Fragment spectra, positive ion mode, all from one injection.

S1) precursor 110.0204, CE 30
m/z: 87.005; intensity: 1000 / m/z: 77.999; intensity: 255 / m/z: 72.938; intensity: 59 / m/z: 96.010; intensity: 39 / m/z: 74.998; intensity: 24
No confident match or formula. Retention 16.1 min.

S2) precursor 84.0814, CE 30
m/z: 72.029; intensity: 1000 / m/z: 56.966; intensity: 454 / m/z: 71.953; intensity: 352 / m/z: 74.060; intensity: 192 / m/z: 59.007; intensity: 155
Unassigned. Retention 15.7 min.

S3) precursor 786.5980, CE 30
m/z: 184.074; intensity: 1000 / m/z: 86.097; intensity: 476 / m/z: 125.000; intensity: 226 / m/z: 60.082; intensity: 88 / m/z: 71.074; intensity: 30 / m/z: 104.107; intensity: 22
Assigned ions: 184.074 C5H15NO4P+, 86.097 C5H12N+. Lipid: PC 36:2 (C44H84NO8P, [M+H]+). Retention 15.4 min.

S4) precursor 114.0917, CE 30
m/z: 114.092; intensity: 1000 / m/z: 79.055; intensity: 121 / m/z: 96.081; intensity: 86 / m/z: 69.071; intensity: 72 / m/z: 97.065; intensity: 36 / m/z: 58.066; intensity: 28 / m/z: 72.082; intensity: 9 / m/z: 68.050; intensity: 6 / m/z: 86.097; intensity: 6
Fragment formulas: 97.065 C6H9O+, 96.081 C6H10N+, 79.055 C6H7+, 72.082 C4H10N+, 69.071 C5H9+, 58.066 C3H8N+. The ion is C6H12NO+. Retention 15.4 min.

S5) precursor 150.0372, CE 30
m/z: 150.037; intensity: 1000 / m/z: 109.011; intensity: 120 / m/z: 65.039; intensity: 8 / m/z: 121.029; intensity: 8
Fragments: 109.011 C6H5S+, 65.039 C5H5+. The ion is C8H8NS+. Class: Benzothiazoles. Retention 15.4 min.

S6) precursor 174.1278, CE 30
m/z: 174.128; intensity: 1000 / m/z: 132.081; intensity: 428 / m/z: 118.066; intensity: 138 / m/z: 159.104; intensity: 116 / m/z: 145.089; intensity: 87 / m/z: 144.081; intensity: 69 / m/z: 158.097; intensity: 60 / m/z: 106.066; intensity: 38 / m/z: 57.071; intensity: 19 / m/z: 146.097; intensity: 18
Peaks explained: 132.081 C9H10N+, 118.066 C8H8N+. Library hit: 2,2,4-Trimethyl-1,2-dihydroquinoline; C12H15N; [M+H]+; N1c2ccccc2C(C)=CC1(C)C. Retention 15.5 min.

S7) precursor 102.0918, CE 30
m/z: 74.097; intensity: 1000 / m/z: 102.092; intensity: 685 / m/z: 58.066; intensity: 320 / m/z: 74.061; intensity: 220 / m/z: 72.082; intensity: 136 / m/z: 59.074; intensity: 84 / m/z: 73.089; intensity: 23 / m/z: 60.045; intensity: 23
Main product ions: 74.097 C4H12N+, 74.061 C3H8NO+, 72.082 C4H10N+, 58.066 C3H8N+. The ion is C5H12NO+. Retention 15.5 min.

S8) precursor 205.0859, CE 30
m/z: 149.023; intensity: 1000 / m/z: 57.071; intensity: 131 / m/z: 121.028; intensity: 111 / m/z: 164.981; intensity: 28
Assigned ions: 149.023 C8H5O3+, 121.028 C7H5O2+, 57.071 C4H9+. The ion is C12H13O3+. Class: Benzene and substituted derivatives. Retention 16.0 min.

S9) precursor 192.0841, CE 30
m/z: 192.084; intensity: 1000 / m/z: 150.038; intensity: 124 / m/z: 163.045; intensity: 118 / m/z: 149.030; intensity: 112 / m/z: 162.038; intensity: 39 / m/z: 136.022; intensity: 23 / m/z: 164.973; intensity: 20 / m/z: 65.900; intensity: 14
Peaks explained: 162.038 C9H8NS+, 150.038 C8H8NS+. The ion is C11H14NS+. Retention 15.5 min.

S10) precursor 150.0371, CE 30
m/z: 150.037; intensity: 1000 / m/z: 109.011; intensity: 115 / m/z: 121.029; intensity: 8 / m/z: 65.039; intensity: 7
Fragments: 109.011 C6H5S+, 65.039 C5H5+. The ion is C8H8NS+. Class: Benzothiazoles. Retention 15.3 min.

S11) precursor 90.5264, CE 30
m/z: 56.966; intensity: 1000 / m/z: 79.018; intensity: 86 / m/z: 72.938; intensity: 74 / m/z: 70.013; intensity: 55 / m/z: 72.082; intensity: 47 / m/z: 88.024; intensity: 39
Unassigned. Retention 16.1 min.

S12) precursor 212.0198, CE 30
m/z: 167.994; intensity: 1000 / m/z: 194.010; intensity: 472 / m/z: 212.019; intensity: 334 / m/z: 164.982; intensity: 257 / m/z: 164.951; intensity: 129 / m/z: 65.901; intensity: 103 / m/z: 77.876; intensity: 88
Fragment formulas: 194.010 C9H8NS2+, 167.994 C7H6NS2+. Ion C9H10NOS2+, likely [M+H]+ of C9H9NOS2; structure open. Class: Benzothiazoles. Retention 15.4 min.
Structure candidates for C9H9NOS2 [M+H]+, most likely first: 0.28 2-(1,3-benzothiazol-2-ylsulfanyl)ethanol, OCCSc1nc2ccccc2s1 | 0.07 1-(1,3-benzothiazol-2-ylsulfanyl)ethanol, CC(O)Sc1nc2ccccc2s1 | 0.04 3-(1-hydroxyethyl)-1,3-benzothiazole-2-thione, CC(O)n1c(=S)sc2ccccc21 | 0.61 something else

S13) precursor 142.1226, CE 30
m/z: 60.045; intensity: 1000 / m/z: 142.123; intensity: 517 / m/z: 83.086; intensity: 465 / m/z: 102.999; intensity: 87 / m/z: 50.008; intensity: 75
Fragments: 83.086 C6H11+, 60.045 C2H6NO+. The ion is C8H16NO+. Retention 15.5 min.
Structure candidates for C8H15NO [M+H]+, most likely first: 0.47 N-Cyclohexylacetamide, CC(=O)NC1CCCCC1 | 0.53 something else

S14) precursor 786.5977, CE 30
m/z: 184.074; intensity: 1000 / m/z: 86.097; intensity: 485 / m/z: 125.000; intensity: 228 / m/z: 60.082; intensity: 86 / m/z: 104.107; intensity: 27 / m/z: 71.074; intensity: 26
Fragment formulas: 184.074 C5H15NO4P+, 86.097 C5H12N+. Level 3: PC 36:2 | C44H84NO8P | [M+H]+. Retention 15.3 min.

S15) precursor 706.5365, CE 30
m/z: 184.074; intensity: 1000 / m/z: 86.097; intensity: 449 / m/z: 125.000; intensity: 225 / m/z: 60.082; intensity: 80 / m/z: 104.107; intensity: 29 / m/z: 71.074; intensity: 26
Fragments: 184.074 C5H15NO4P+, 125.000 C2H6O4P+, 86.097 C5H12N+. Fragments are those of a phosphatidylcholine. Mass fits PC 30:0, C38H76NO8P, as [M+H]+. Retention 15.5 min.

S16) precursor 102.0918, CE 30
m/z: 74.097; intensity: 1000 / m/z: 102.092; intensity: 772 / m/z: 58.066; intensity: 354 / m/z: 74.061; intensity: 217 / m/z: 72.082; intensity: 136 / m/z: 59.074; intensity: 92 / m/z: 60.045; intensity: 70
Fragments: 74.097 C4H12N+, 58.066 C3H8N+. The ion is C5H12NO+. Retention 15.3 min.

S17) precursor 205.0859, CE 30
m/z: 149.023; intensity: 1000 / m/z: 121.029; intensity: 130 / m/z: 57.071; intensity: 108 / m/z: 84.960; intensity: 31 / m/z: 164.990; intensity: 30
Fragment formulas: 149.023 C8H5O3+, 121.029 C7H5O2+. The ion is C12H13O3+. Class: Benzene and substituted derivatives. Retention 17.0 min.

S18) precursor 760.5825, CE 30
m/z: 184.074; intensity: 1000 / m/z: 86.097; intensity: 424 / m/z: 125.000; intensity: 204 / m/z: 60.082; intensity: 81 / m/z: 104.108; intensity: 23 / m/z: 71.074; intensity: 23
Fragment formulas: 184.074 C5H15NO4P+, 125.000 C2H6O4P+, 86.097 C5H12N+, 60.082 C3H10N+. PC 34:1, C42H82NO8P, [M+H]+; phosphatidylcholine by its class-specific fragments. Retention 15.4 min.

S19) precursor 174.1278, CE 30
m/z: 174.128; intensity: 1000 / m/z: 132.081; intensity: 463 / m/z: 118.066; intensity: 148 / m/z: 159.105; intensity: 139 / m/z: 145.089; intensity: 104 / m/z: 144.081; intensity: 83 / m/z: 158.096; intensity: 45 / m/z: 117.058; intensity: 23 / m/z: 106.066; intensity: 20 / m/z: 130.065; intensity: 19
Main product ions: 158.096 C11H12N+, 144.081 C10H10N+, 132.081 C9H10N+, 118.066 C8H8N+. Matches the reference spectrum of 2,2,4-Trimethyl-1,2-dihydroquinoline. Formula C12H15N, ion [M+H]+, structure CC1=CC(C)(C)Nc2ccccc21. Retention 15.4 min.

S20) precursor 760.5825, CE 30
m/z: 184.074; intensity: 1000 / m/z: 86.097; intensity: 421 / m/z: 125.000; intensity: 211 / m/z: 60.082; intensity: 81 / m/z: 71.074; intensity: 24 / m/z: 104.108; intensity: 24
Fragments: 184.074 C5H15NO4P+, 125.000 C2H6O4P+, 86.097 C5H12N+, 60.082 C3H10N+. Level 3: PC 34:1 | C42H82NO8P | [M+H]+. Retention 15.5 min.

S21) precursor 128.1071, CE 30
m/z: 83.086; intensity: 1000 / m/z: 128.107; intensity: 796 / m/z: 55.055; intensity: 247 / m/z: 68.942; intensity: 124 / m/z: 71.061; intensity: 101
Fragments: 83.086 C6H11+, 55.055 C4H7+. The ion is C7H14NO+. Retention 15.3 min.

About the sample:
Sample origin: Homo sapiens
Instrument: Thermo Q Exactive Orbitrap
Sample: material: cultured cells; method: positive mode, reversed phase; strain: 5637 bladder cancer cell line; treatment: normoxia (control); time: 24 h; sample source: 5637 cells
Dataset: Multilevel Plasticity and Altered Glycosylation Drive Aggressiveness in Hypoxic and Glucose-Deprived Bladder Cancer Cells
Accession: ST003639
